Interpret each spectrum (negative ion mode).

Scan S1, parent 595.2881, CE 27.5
# dominant (over 70%)
152.9957 [C3H6O5P-] / 595.2880 [C27H48O12P- (precursor)]
# major (30 to 70%)
78.9590 [O3P-] / 279.2327 [C18H31O2-]
# minor (10 to 30%)
241.0118 [C6H10O8P-] / 315.0469
# trace (up to 10%)
61.9882 / 96.9699 [H2O4P-] / 171.0061 [C3H8O6P-] / 209.1185 / 223.0007 / 279.2633 / 280.2356 / 469.3326
Result: Lipid: LPI 18:2 (C27H49O12P, [M-H]-). Double-bond position and branching are not determined.

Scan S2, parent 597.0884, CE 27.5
# dominant (over 70%)
299.9910 / 315.0144 / 597.0867 [C28H21O15- (precursor)]
# minor (10 to 30%)
59.0138 [C2H3O2-] / 61.9883 / 96.9601 / 270.9882 / 298.9833 / 314.0066
# trace (up to 10%)
71.0138 [C3H3O2-] / 88.9878 / 93.0346 [C6H5O-] / 113.0240 / 137.0244 [C7H5O3-] / 145.0295 [C9H5O2-] / 227.0342 / 255.0302 / 284.0321 / 285.0392 / 300.9940 / 459.0541 / 477.0677 [C21H17O13-]
Result: Composition C28H21O15-; not identified further. Estimated probability 1.00.

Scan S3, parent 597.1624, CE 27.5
# dominant (over 70%)
341.0663 [C18H13O7-] / 435.1080 [C24H19O8-]
# major (30 to 70%)
189.0192 / 217.0139
# minor (10 to 30%)
109.0294 [C6H5O2-] / 123.0452 [C7H7O2-] / 177.0192 [C9H5O4-] / 190.0271 [C10H6O4-•] / 219.0295 [C11H7O5-] / 231.0296 [C12H7O5-] / 597.1600 [C30H29O13- (precursor)]
# trace (up to 10%)
59.0137 [C2H3O2-] / 93.0344 [C6H5O-] / 145.0295 [C9H5O2-] / 151.0401 [C8H7O3-] / 191.0347 [C10H7O4-] / 216.0061 / 289.0717 / 311.0564 [C17H11O6-] / 342.0697 / 436.1107 / 503.1190 [C24H23O12- (C6H6O lost)]
Result: C30H29O13-; most likely C30H30O13 as [M-H]-. No structure assigned. Estimated probability 0.95.

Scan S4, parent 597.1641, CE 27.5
# dominant (over 70%)
341.0662 [C18H13O7-] / 435.1079 [C24H19O8-]
# major (30 to 70%)
189.0192 / 217.0139
# minor (10 to 30%)
109.0294 [C6H5O2-] / 123.0452 [C7H7O2-] / 177.0191 [C9H5O4-] / 219.0295 [C11H7O5-] / 231.0297 [C12H7O5-] / 597.1612 [C30H29O13- (precursor)]
# trace (up to 10%)
59.0138 [C2H3O2-] / 96.9601 / 145.0294 [C9H5O2-] / 151.0400 [C8H7O3-] / 190.0266 / 191.0348 [C10H7O4-] / 203.0350 [C11H7O4-] / 216.0062 / 300.0276 / 342.0703 / 436.1116 / 503.1188 [C24H23O12- (C6H6O lost)]
Result: C30H29O13-; most likely C30H30O13 as [M-H]-. No structure assigned. Estimated probability 0.95.

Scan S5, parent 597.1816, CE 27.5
# dominant (over 70%)
597.1833 [C27H33O15- (precursor)]
# major (30 to 70%)
150.0321 [C8H6O3-•] / 165.0556 [C9H9O3-] / 461.1452 [C23H25O10-]
# minor (10 to 30%)
59.0138 [C2H3O2-] / 71.0138 [C3H3O2-] / 87.0087 [C3H3O3-] / 96.9601 / 111.0088 [C5H3O3-] / 149.0247 [C8H5O3-] / 195.0664 [C10H11O4-] / 327.1341 / 537.2545
# trace (up to 10%)
89.0246 [C3H5O3-] / 151.0399 [C8H7O3-] / 164.0476 [C9H8O3-•] / 179.0711 [C10H11O3-] / 181.0505 [C9H9O4-] / 264.0632 / 265.0722 [C13H13O6-] / 337.0887 / 579.1778
Result: Composition C27H33O15-; not identified further. Estimated probability 0.95.

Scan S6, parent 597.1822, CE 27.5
# dominant (over 70%)
165.0556 [C9H9O3-] / 597.1827 [C27H33O15- (precursor)]
# major (30 to 70%)
150.0322 [C8H6O3-•] / 537.2548
# minor (10 to 30%)
59.0138 [C2H3O2-] / 71.0138 [C3H3O2-] / 87.0087 [C3H3O3-] / 89.0244 [C3H5O3-] / 96.9601 / 111.0088 [C5H3O3-] / 122.0376 [C7H6O2-•] / 149.0244 [C8H5O3-] / 195.0660 [C10H11O4-] / 337.0921 / 461.1448 [C23H25O10-] / 579.1722 [C27H31O14- (H2O lost)]
# trace (up to 10%)
101.0245 [C4H5O3-] / 123.0088 / 131.0352 [C5H7O4-] / 164.0479 [C9H8O3-•] / 262.0472 / 277.0709
Result: Composition C27H33O15-; not identified further. Estimated probability 0.95.

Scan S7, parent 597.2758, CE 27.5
# dominant (over 70%)
537.2547 [C24H41O13- (C2H4O2 lost)]
# major (30 to 70%)
59.0138 [C2H3O2-] / 71.0138 [C3H3O2-] / 89.0244 [C3H5O3-] / 165.0556 [C9H9O3-]
# minor (10 to 30%)
61.9883 / 87.0087 [C3H3O3-] / 101.0244 [C4H5O3-] / 113.0243 [C5H5O3-] / 125.0245 [C6H5O3-] / 128.0354 / 131.0349 [C5H7O4-] / 143.0459 / 149.0454 [C5H9O5-] / 150.0322 [C8H6O3-•] / 191.0560 [C7H11O6-] / 195.0663 [C10H11O4-] / 272.0885 / 273.0918 [C19H13O2-] / 405.2112
# trace (up to 10%)
96.9601 / 149.0248 [C8H5O3-]
Result: Composition C26H45O15-; not identified further. Estimated probability 0.99.

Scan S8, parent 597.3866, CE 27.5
# dominant (over 70%)
597.3865 [C30H53N4O8- (precursor)]
# major (30 to 70%)
83.0502 [C5H7O-]
# minor (10 to 30%)
61.9882 / 243.1711 [C12H23N2O3-] / 469.3387
# trace (up to 10%)
59.0138 [C2H3O2-] / 71.0138 [C3H3O2-] / 75.0086 [C2H3O3-] / 81.0345 [C5H5O-] / 96.9600 / 100.0768 [C5H10NO-] / 101.0241 [C4H5O3-] / 189.0190 / 199.1814 [C11H23N2O-] / 217.0134 / 225.1604 [C12H21N2O2-] / 341.0661 / 353.2072 / 435.1081 / 451.3305 [C24H43N4O4-] / 537.3284 / 579.3772 [C30H51N4O7- (H2O lost)]
Result: Composition C30H53N4O8-; not identified further. Likely class: Fatty Acyls. Estimated probability 1.00.

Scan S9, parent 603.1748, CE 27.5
# dominant (over 70%)
603.1754 [C26H35O14S- (precursor)]
# major (30 to 70%)
79.9573 / 361.1653
# minor (10 to 30%)
165.0556 [C9H9O3-]
# trace (up to 10%)
59.0138 [C2H3O2-] / 71.0137 [C3H3O2-] / 80.9651 [HO3S-] / 82.9540 / 96.9600 [HO4S-] / 109.0294 [C6H5O2-] / 121.0294 [C7H5O2-] / 122.0374 [C7H6O2-•] / 123.0452 [C7H7O2-] / 125.0244 [C6H5O3-] / 137.0249 [C7H5O3-] / 147.0448 [C9H7O2-] / 161.0604 / 179.0714 [C10H11O3-] / 289.0714 [C15H13O6-] / 346.1418 / 362.1695 / 441.1237 [C20H25O9S-]
Result: C26H35O14S-; most likely C26H36O14S as [M-H]-. No structure assigned. Estimated probability 0.99.

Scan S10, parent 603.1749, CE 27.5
# dominant (over 70%)
603.1749 [C26H35O14S- (precursor)]
# major (30 to 70%)
79.9573
# minor (10 to 30%)
61.9883 / 361.1656 [C20H25O6-]
# trace (up to 10%)
59.0138 [C2H3O2-] / 71.0138 [C3H3O2-] / 80.9651 [HO3S-] / 83.0138 / 85.0296 [C4H5O2-] / 89.0244 [C3H5O3-] / 101.0245 [C4H5O3-] / 109.0294 [C6H5O2-] / 113.0246 [C5H5O3-] / 121.0295 [C7H5O2-] / 122.0373 [C7H6O2-•] / 147.0453 [C9H7O2-] / 165.0555 [C9H9O3-] / 179.0713 [C10H11O3-] / 343.1574 / 346.1400 / 362.1687 / 523.2199 [C26H35O11- (SO3 lost)]
Result: Composition C26H35O14S-; not identified further. Estimated probability 1.00.

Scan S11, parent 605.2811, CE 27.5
# dominant (over 70%)
59.0138 [C2H3O2-] / 71.0138 [C3H3O2-] / 89.0244 [C3H5O3-] / 293.0875 [C11H17O9-]
# major (30 to 70%)
96.9600 / 99.0088 [C4H3O3-] / 101.0244 [C4H5O3-] / 125.0243 [C6H5O3-] / 149.0455 [C5H9O5-] / 251.1647
# minor (10 to 30%)
61.9883 / 73.0295 [C3H5O2-] / 85.0295 [C4H5O2-] / 113.0244 [C5H5O3-] / 131.0351 [C5H7O4-] / 191.0559 [C7H11O6-] / 233.0659
# trace (up to 10%)
98.9558 / 159.1027 [C8H15O3-] / 161.0456 [C6H9O5-] / 209.1188 [C12H17O3-] / 294.0901
Result: Composition C28H45O14-; not identified further. Estimated probability 0.92.

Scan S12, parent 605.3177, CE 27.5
# dominant (over 70%)
59.0138 [C2H3O2-] / 501.3065 [C26H45O9-]
# minor (10 to 30%)
71.0138 [C3H3O2-] / 85.0295 [C4H5O2-] / 89.0244 [C3H5O3-] / 96.9601 / 101.0244 [C4H5O3-] / 113.0244 [C5H5O3-] / 502.3099 / 519.3171 [C26H47O10- (C3H2O3 lost)]
# trace (up to 10%)
61.9882 / 73.0294 [C3H5O2-] / 82.9540 / 83.0138 [C4H3O2-] / 119.0348 [C4H7O4-] / 125.0243 / 151.0037 / 161.0459 [C6H9O5-] / 237.1495 / 357.2634 / 413.2531 / 605.3192 [C29H49O13- (precursor)]
Result: C29H49O13-; most likely C29H50O13 as [M-H]-. No structure assigned. Estimated probability 0.92.

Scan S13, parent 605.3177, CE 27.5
# dominant (over 70%)
59.0138 [C2H3O2-] / 501.3065 [C26H45O9-]
# minor (10 to 30%)
71.0138 [C3H3O2-] / 85.0295 [C4H5O2-] / 89.0244 [C3H5O3-] / 96.9601 / 101.0244 [C4H5O3-] / 113.0244 [C5H5O3-] / 502.3099 / 519.3171 [C26H47O10- (C3H2O3 lost)]
# trace (up to 10%)
61.9882 / 73.0294 [C3H5O2-] / 82.9540 / 83.0138 [C4H3O2-] / 119.0348 [C4H7O4-] / 125.0243 / 151.0037 / 161.0459 [C6H9O5-] / 237.1495 / 357.2634 / 413.2531 / 605.3192 [C29H49O13- (precursor)]
Result: C29H49O13-; most likely C29H50O13 as [M-H]-. No structure assigned. Estimated probability 0.92.

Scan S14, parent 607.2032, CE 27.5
# dominant (over 70%)
59.0138 [C2H3O2-]
# major (30 to 70%)
71.0138 [C3H3O2-] / 73.0295 [C3H5O2-] / 101.0245 [C4H5O3-] / 311.0924 [C18H15O5-] / 326.1154 [C19H18O5-•] / 341.1393 [C20H21O5-]
# minor (10 to 30%)
61.9882 / 83.0137 [C4H3O2-] / 85.0295 [C4H5O2-] / 89.0245 [C3H5O3-] / 96.9601 / 113.0245 [C5H5O3-] / 131.0350 [C5H7O4-] / 149.0455 [C5H9O5-] / 283.0975 [C17H15O4-] / 533.2020 [C27H33O11- (C2H2O3 lost)] / 545.2000
# trace (up to 10%)
145.0294 [C9H5O2-] / 161.0455 [C6H9O5-] / 403.1364 / 491.1920 [C25H31O10-]
Result: Composition C29H35O14-; not identified further. Estimated probability 0.96.

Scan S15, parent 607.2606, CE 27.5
# dominant (over 70%)
59.0137 [C2H3O2-] / 179.0560 [C6H11O6-]
# major (30 to 70%)
71.0138 [C3H3O2-] / 89.0244 [C3H5O3-] / 101.0244 [C4H5O3-] / 547.2386 [C25H39O13- (C2H4O2 lost)]
# minor (10 to 30%)
73.0295 [C3H5O2-] / 85.0295 [C4H5O2-] / 87.0087 [C3H3O3-] / 96.9601 / 113.0244 [C5H5O3-] / 119.0349 [C4H7O4-] / 161.0454 [C6H9O5-] / 221.0661 / 341.1074
# trace (up to 10%)
82.9542 / 105.0192 [C3H5O4-] / 125.0243 [C6H5O3-] / 131.0349 [C5H7O4-] / 143.0354 [C6H7O4-] / 165.0408 [C5H9O6-] / 329.1394 [C19H21O5-]
Result: Composition C27H43O15-; not identified further. Estimated probability 1.00.

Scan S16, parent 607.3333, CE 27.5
# dominant (over 70%)
59.0138 [C2H3O2-] / 503.3225 [C26H47O9-]
# minor (10 to 30%)
71.0138 [C3H3O2-] / 85.0294 [C4H5O2-] / 96.9600 / 101.0244 [C4H5O3-] / 113.0244 [C5H5O3-] / 504.3254 / 521.3323 [C26H49O10- (C3H2O3 lost)] / 563.3427 [C28H51O11- (CO2 lost)]
# trace (up to 10%)
61.9883 / 73.0295 [C3H5O2-] / 82.9542 / 83.0139 / 84.9510 / 87.0086 / 89.0243 [C3H5O3-] / 95.0137 / 99.0087 [C4H3O3-] / 125.0247 [C6H5O3-] / 359.2806 [C20H39O5-] / 522.3360
Result: C29H51O13-; most likely C29H52O13 as [M-H]-. No structure assigned. Estimated probability 0.93.

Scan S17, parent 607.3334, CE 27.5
# dominant (over 70%)
503.3223 [C26H47O9-]
# major (30 to 70%)
59.0138 [C2H3O2-]
# minor (10 to 30%)
71.0138 [C3H3O2-] / 85.0295 [C4H5O2-] / 101.0244 [C4H5O3-] / 113.0244 [C5H5O3-] / 521.3326 [C26H49O10- (C3H2O3 lost)]
# trace (up to 10%)
61.9882 / 73.0295 [C3H5O2-] / 89.0244 [C3H5O3-] / 95.0138 / 96.9600 / 99.0088 / 161.0459 [C6H9O5-] / 201.1495 [C11H21O3-] / 504.3254 / 563.3421
Result: C29H51O13-; most likely C29H52O13 as [M-H]-. No structure assigned. Estimated probability 0.93.

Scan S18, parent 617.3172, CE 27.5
# dominant (over 70%)
171.1026 [C9H15O3-] / 209.1181 [C12H17O3-]
# minor (10 to 30%)
227.1288 [C12H19O4-]
# trace (up to 10%)
83.0502 / 172.1060 / 210.1216 / 235.0823 / 253.0927 [C9H17O8-]
Result: C30H49O13-; most likely C30H50O13 as [M-H]-. No structure assigned. Likely class: Fatty Acyls. Estimated probability 0.91.

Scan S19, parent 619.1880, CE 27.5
# dominant (over 70%)
473.1296 [C20H25O13-] / 619.1857 [C26H35O17- (precursor)]
# major (30 to 70%)
96.9601 / 149.0244 [C8H5O3-] / 164.0478 [C9H8O3-•] / 223.0609 [C11H11O5-] / 249.0613 [C9H13O8-]
# minor (10 to 30%)
59.0137 [C2H3O2-] / 71.0138 [C3H3O2-] / 75.0087 [C2H3O3-] / 85.0295 [C4H5O2-] / 99.0088 [C4H3O3-] / 113.0245 [C5H5O3-] / 179.0713 [C10H11O3-] / 267.0720 [C9H15O9-] / 455.1182
# trace (up to 10%)
72.9930 [C2HO3-] / 87.0087 [C3H3O3-] / 98.9559 / 121.0294 [C7H5O2-] / 205.0506 [C11H9O4-] / 474.1330
Result: C26H35O17-; most likely C26H36O17 as [M-H]-. No structure assigned. Estimated probability 1.00.
Structure candidates for C26H36O17 [M-H]-, most likely first: COc1cc(C=CC(=O)OCC(O)COC2OC(C(=O)O)C(O)C(O)C2O)cc(OC)c1OC1OC(C)C(O)C(O)C1O (in silico) 21%; something else 79%

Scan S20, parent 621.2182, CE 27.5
# dominant (over 70%)
417.1551 [C22H25O8-]
# major (30 to 70%)
166.0271 [C8H6O4-•] / 181.0506 [C9H9O4-]
# minor (10 to 30%)
137.0245 [C7H5O3-] / 151.0037 / 387.1084 [C20H19O8-]
# trace (up to 10%)
167.0335 / 402.1316 / 418.1586
Result: C30H37O14-; most likely C30H38O14 as [M-H]-. No structure assigned. Likely class: Lignan glycosides. Estimated probability 0.99.
Structure candidates for C30H38O14 [M-H]-, most likely first: COc1cc(C2OCC3C(c4cc(OC)c(OC5OC(COC(C)=O)C(O)C(O)C5O)c(OC)c4)OCC23)cc(OC)c1O 26%; something else 74%

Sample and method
Organism listed for the study: Camellia sinensis
Mass spectrometer: Q Exactive
Title: Reference metabolome of Camellia sinensis, several tissues, redundant spectra removed
